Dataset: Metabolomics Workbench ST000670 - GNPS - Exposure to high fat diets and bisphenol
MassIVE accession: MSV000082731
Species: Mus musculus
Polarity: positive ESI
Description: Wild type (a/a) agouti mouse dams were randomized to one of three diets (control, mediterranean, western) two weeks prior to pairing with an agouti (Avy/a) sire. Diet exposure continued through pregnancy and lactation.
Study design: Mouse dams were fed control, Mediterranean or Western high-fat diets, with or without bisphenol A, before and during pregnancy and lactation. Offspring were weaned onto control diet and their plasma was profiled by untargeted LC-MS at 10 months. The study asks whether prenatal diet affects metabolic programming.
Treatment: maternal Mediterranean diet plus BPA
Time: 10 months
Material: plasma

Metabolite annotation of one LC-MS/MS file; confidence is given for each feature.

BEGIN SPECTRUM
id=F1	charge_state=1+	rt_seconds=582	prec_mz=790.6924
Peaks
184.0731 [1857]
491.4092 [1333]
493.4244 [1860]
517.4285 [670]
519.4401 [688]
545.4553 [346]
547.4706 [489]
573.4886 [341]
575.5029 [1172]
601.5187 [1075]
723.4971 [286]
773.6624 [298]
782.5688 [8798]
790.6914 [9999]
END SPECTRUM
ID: Level 3: TG 46:3 | C49H88O6 | [M+NH4]+.
Annotated peaks: 790.6914 = precursor | 601.5187 = C39H69O4+ | 575.5029 = C37H67O4+ | 547.4706 = C35H63O4+ | 519.4401 = C33H59O4+ | 517.4285 = C33H57O4+ | 493.4244 = C31H57O4+ | 491.4092 = C31H55O4+

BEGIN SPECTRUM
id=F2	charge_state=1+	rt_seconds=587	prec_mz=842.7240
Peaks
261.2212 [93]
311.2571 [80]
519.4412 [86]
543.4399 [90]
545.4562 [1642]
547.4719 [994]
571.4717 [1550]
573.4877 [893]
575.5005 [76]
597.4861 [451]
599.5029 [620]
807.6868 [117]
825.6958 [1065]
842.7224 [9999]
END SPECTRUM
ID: [M+NH4]+ of TG 50:5, C53H92O6 (rule-based lipid annotation). Sum composition; the individual chains are not resolved.
Annotated peaks: 842.7224 = precursor | 825.6958 = C53H93O6+ (loss of NH3) | 807.6868 = C53H91O5+ (loss of H2O + NH3) | 599.5029 = C39H67O4+ | 597.4861 = C39H65O4+ | 575.5005 = C37H67O4+ | 573.4877 = C37H65O4+ | 571.4717 = C37H63O4+ | 547.4719 = C35H63O4+ | 545.4562 = C35H61O4+ | 543.4399 = C35H59O4+ | 519.4412 = C33H59O4+ | 311.2571 = C19H35O3+ | 261.2212 = C18H29O+

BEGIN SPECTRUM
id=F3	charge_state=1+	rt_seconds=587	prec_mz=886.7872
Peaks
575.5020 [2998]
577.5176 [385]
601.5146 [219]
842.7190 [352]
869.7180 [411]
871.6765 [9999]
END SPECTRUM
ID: Lipid: TG 53:4 (C56H100O6, [M+NH4]+). Only the total of carbons and double bonds is known.
Annotated peaks: 575.5020 = C37H67O4+

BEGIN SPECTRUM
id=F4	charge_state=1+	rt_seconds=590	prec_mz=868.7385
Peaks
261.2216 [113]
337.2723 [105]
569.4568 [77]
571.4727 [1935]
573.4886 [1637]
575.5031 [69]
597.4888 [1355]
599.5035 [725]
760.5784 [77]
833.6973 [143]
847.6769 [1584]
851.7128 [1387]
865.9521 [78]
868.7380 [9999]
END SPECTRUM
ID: Lipid: TG 52:6 (C55H94O6, [M+NH4]+).
Annotated peaks: 868.7380 = precursor | 851.7128 = C55H95O6+ (loss of NH3) | 833.6973 = C55H93O5+ (loss of H2O + NH3) | 599.5035 = C39H67O4+ | 597.4888 = C39H65O4+ | 573.4886 = C37H65O4+ | 571.4727 = C37H63O4+ | 337.2723 = C21H37O3+ | 261.2216 = C18H29O+

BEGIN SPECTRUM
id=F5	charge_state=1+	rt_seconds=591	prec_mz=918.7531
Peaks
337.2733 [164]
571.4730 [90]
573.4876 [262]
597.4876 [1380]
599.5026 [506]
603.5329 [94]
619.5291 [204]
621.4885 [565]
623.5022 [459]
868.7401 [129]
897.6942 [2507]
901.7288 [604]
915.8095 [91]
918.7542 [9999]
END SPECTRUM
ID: Level 3: TG 56:9 | C59H96O6 | [M+NH4]+.
Annotated peaks: 918.7542 = precursor | 901.7288 = C59H97O6+ (loss of NH3) | 868.7401 = C55H98NO6+ (loss of C4H2) | 623.5022 = C41H67O4+ | 621.4885 = C41H65O4+ | 619.5291 = C39H71O5+ | 599.5026 = C39H67O4+ | 597.4876 = C39H65O4+ | 573.4876 = C37H65O4+ | 337.2733 = C21H37O3+

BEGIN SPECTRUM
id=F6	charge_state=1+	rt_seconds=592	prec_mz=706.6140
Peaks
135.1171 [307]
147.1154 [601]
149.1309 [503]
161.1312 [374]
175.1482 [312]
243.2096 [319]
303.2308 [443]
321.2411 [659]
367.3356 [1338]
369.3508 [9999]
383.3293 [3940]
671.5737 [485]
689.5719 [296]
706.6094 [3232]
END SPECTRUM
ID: Lipid CE 20:4;O (C47H76O3, [M+NH4]+); chains and positions are not fixed. Estimated probability 0.94.
Annotated peaks: 706.6094 = precursor | 671.5737 = C47H75O2+ (loss of H2O + NH3) | 383.3293 = C27H43O+ | 369.3508 = C27H45+ | 367.3356 = C27H43+ | 321.2411 = C20H33O3+ | 303.2308 = C20H31O2+

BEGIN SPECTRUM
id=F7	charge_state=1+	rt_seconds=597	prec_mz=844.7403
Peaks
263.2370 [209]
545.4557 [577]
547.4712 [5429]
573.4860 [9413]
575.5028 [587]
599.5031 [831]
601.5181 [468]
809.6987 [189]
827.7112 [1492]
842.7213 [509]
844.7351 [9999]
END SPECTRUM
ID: triacylglycerol; TG 50:4; C53H94O6; [M+NH4]+. Only the total of carbons and double bonds is known.
Annotated peaks: 844.7351 = precursor | 827.7112 = C53H95O6+ (loss of NH3) | 601.5181 = C39H69O4+ | 599.5031 = C39H67O4+ | 575.5028 = C37H67O4+ | 573.4860 = C37H65O4+ | 547.4712 = C35H63O4+ | 545.4557 = C35H61O4+

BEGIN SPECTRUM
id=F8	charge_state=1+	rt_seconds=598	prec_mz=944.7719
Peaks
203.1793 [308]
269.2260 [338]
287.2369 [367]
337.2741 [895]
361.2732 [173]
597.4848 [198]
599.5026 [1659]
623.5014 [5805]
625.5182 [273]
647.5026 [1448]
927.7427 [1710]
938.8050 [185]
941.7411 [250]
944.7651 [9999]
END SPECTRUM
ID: Lipid: TG 58:10 (C61H98O6, [M+NH4]+). Only the total of carbons and double bonds is known.
Annotated peaks: 944.7651 = precursor | 927.7427 = C61H99O6+ (loss of NH3) | 647.5026 = C43H67O4+ | 625.5182 = C41H69O4+ | 623.5014 = C41H67O4+ | 599.5026 = C39H67O4+ | 337.2741 = C21H37O3+ | 287.2369 = C20H31O+ | 269.2260 = C20H29+ | 203.1793 = C15H23+

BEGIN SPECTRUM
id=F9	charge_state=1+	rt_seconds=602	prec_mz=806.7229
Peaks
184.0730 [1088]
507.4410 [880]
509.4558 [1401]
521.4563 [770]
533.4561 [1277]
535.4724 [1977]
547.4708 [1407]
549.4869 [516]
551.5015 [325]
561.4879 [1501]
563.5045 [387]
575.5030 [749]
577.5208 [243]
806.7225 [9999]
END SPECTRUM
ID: [M+NH4]+ of TG 47:2, C50H92O6 (rule-based lipid annotation). Only the total of carbons and double bonds is known.
Annotated peaks: 806.7225 = precursor | 577.5208 = C37H69O4+ | 575.5030 = C37H67O4+ | 563.5045 = C36H67O4+ | 561.4879 = C36H65O4+ | 551.5015 = C35H67O4+ | 549.4869 = C35H65O4+ | 547.4708 = C35H63O4+ | 535.4724 = C34H63O4+ | 533.4561 = C34H61O4+ | 521.4563 = C33H61O4+ | 509.4558 = C32H61O4+ | 507.4410 = C32H59O4+

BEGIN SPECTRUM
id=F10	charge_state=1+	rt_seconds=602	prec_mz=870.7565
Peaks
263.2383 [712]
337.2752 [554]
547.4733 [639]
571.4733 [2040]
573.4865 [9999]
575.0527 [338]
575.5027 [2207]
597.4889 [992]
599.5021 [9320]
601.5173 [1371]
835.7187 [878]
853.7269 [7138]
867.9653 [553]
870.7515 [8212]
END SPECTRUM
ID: triacylglycerol; TG 52:5; C55H96O6; [M+NH4]+. Sum composition; the individual chains are not resolved.
Annotated peaks: 870.7515 = precursor | 853.7269 = C55H97O6+ (loss of NH3) | 835.7187 = C55H95O5+ (loss of H2O + NH3) | 601.5173 = C39H69O4+ | 599.5021 = C39H67O4+ | 597.4889 = C39H65O4+ | 575.5027 = C37H67O4+ | 573.4865 = C37H65O4+ | 571.4733 = C37H63O4+ | 547.4733 = C35H63O4+ | 337.2752 = C21H37O3+ | 263.2383 = C18H31O+

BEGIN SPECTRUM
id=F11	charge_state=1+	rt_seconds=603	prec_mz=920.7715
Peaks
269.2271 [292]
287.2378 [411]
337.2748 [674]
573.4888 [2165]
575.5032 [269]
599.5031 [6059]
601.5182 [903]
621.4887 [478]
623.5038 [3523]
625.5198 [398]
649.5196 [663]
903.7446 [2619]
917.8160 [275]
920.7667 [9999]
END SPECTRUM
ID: Level 3: TG 56:8 | C59H98O6 | [M+NH4]+. Sum composition; the individual chains are not resolved.
Annotated peaks: 920.7667 = precursor | 903.7446 = C59H99O6+ (loss of NH3) | 649.5196 = C43H69O4+ | 625.5198 = C41H69O4+ | 623.5038 = C41H67O4+ | 621.4887 = C41H65O4+ | 601.5182 = C39H69O4+ | 599.5031 = C39H67O4+ | 575.5032 = C37H67O4+ | 573.4888 = C37H65O4+ | 337.2748 = C21H37O3+ | 287.2378 = C20H31O+ | 269.2271 = C20H29+

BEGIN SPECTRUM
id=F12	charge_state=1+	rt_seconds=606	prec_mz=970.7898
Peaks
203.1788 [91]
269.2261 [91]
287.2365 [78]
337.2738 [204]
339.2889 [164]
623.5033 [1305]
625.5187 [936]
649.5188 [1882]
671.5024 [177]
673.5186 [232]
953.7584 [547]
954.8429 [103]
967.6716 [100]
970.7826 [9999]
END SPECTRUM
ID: triacylglycerol; TG 60:11; C63H100O6; [M+NH4]+.
Annotated peaks: 970.7826 = precursor | 953.7584 = C63H101O6+ (loss of NH3) | 673.5186 = C45H69O4+ | 671.5024 = C45H67O4+ | 649.5188 = C43H69O4+ | 625.5187 = C41H69O4+ | 623.5033 = C41H67O4+ | 339.2889 = C21H39O3+ | 337.2738 = C21H37O3+ | 287.2365 = C20H31O+ | 269.2261 = C20H29+ | 203.1788 = C15H23+

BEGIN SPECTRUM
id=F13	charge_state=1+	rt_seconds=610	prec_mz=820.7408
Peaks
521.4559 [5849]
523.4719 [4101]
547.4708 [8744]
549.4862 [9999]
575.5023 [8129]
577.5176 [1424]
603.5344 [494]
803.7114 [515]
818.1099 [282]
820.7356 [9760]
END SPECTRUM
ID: [M+NH4]+ of TG 48:2, C51H94O6 (rule-based lipid annotation).
Annotated peaks: 820.7356 = precursor | 803.7114 = C51H95O6+ (loss of NH3) | 603.5344 = C39H71O4+ | 577.5176 = C37H69O4+ | 575.5023 = C37H67O4+ | 549.4862 = C35H65O4+ | 547.4708 = C35H63O4+ | 523.4719 = C33H63O4+ | 521.4559 = C33H61O4+

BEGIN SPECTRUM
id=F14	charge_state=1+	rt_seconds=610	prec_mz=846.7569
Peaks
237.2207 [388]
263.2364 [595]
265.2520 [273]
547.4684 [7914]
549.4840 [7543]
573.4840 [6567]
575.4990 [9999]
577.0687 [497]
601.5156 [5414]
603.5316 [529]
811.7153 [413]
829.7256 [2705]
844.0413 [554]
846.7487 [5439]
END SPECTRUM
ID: Lipid: TG 50:3 (C53H96O6, [M+NH4]+). Sum composition; the individual chains are not resolved.
Annotated peaks: 846.7487 = precursor | 829.7256 = C53H97O6+ (loss of NH3) | 811.7153 = C53H95O5+ (loss of H2O + NH3) | 603.5316 = C39H71O4+ | 601.5156 = C39H69O4+ | 575.4990 = C37H67O4+ | 573.4840 = C37H65O4+ | 549.4840 = C35H65O4+ | 547.4684 = C35H63O4+ | 263.2364 = C18H31O+

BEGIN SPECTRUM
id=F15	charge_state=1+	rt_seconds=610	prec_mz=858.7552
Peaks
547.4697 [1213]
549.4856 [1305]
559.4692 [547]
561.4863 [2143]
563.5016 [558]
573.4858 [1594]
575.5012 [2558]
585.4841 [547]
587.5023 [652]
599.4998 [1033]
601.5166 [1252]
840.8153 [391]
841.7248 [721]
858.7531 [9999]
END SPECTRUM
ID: triacylglycerol; TG 51:4; C54H96O6; [M+NH4]+. Sum composition; the individual chains are not resolved.
Annotated peaks: 858.7531 = precursor | 841.7248 = C54H97O6+ (loss of NH3) | 601.5166 = C39H69O4+ | 599.4998 = C39H67O4+ | 587.5023 = C38H67O4+ | 585.4841 = C38H65O4+ | 575.5012 = C37H67O4+ | 573.4858 = C37H65O4+ | 563.5016 = C36H67O4+ | 561.4863 = C36H65O4+ | 559.4692 = C36H63O4+ | 549.4856 = C35H65O4+ | 547.4697 = C35H63O4+

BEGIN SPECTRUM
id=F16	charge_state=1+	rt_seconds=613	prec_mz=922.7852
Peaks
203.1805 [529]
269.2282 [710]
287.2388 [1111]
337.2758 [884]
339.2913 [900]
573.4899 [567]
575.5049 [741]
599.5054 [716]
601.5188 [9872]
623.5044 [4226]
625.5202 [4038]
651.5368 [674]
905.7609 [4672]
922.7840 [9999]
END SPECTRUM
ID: Lipid: TG 56:7 (C59H100O6, [M+NH4]+). Sum composition; the individual chains are not resolved.
Annotated peaks: 922.7840 = precursor | 905.7609 = C59H101O6+ (loss of NH3) | 651.5368 = C43H71O4+ | 625.5202 = C41H69O4+ | 623.5044 = C41H67O4+ | 601.5188 = C39H69O4+ | 599.5054 = C39H67O4+ | 575.5049 = C37H67O4+ | 573.4899 = C37H65O4+ | 339.2913 = C21H39O3+ | 337.2758 = C21H37O3+ | 287.2388 = C20H31O+ | 269.2282 = C20H29+ | 203.1805 = C15H23+

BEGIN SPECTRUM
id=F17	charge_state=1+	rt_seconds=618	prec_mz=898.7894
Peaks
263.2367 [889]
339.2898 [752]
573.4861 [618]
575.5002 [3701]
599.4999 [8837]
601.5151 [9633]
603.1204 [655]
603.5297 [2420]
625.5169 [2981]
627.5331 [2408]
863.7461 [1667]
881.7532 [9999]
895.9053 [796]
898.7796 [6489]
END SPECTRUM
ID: Lipid: TG 54:5 (C57H100O6, [M+NH4]+). Only the total of carbons and double bonds is known.
Annotated peaks: 898.7796 = precursor | 881.7532 = C57H101O6+ (loss of NH3) | 863.7461 = C57H99O5+ (loss of H2O + NH3) | 627.5331 = C41H71O4+ | 625.5169 = C41H69O4+ | 603.5297 = C39H71O4+ | 601.5151 = C39H69O4+ | 599.4999 = C39H67O4+ | 575.5002 = C37H67O4+ | 573.4861 = C37H65O4+ | 339.2898 = C21H39O3+ | 263.2367 = C18H31O+

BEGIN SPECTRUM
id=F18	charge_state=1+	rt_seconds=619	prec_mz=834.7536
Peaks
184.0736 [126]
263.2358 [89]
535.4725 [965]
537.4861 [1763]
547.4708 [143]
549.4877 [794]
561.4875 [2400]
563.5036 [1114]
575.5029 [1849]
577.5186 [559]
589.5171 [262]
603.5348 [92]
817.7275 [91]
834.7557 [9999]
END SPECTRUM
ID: triacylglycerol; TG 49:2; C52H96O6; [M+NH4]+. Sum composition; the individual chains are not resolved.
Annotated peaks: 834.7557 = precursor | 589.5171 = C38H69O4+ | 577.5186 = C37H69O4+ | 575.5029 = C37H67O4+ | 563.5036 = C36H67O4+ | 561.4875 = C36H65O4+ | 549.4877 = C35H65O4+ | 547.4708 = C35H63O4+ | 537.4861 = C34H65O4+ | 535.4725 = C34H63O4+

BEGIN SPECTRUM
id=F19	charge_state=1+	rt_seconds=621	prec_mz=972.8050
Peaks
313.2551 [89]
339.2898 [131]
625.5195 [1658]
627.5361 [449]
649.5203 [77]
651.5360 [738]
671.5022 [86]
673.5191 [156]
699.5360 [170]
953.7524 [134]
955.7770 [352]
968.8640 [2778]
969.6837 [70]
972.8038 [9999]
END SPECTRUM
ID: [M+NH4]+ of TG 60:10, C63H102O6 (rule-based lipid annotation).
Annotated peaks: 972.8038 = precursor | 955.7770 = C63H103O6+ (loss of NH3) | 699.5360 = C47H71O4+ | 673.5191 = C45H69O4+ | 651.5360 = C43H71O4+ | 627.5361 = C41H71O4+ | 625.5195 = C41H69O4+ | 339.2898 = C21H39O3+

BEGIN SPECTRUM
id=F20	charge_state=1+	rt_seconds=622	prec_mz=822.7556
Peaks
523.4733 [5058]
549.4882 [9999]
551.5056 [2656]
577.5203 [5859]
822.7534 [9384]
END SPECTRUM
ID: Level 3: TG 48:1 | C51H96O6 | [M+NH4]+. Sum composition; the individual chains are not resolved.
Annotated peaks: 822.7534 = precursor | 577.5203 = C37H69O4+ | 551.5056 = C35H67O4+ | 549.4882 = C35H65O4+ | 523.4733 = C33H63O4+
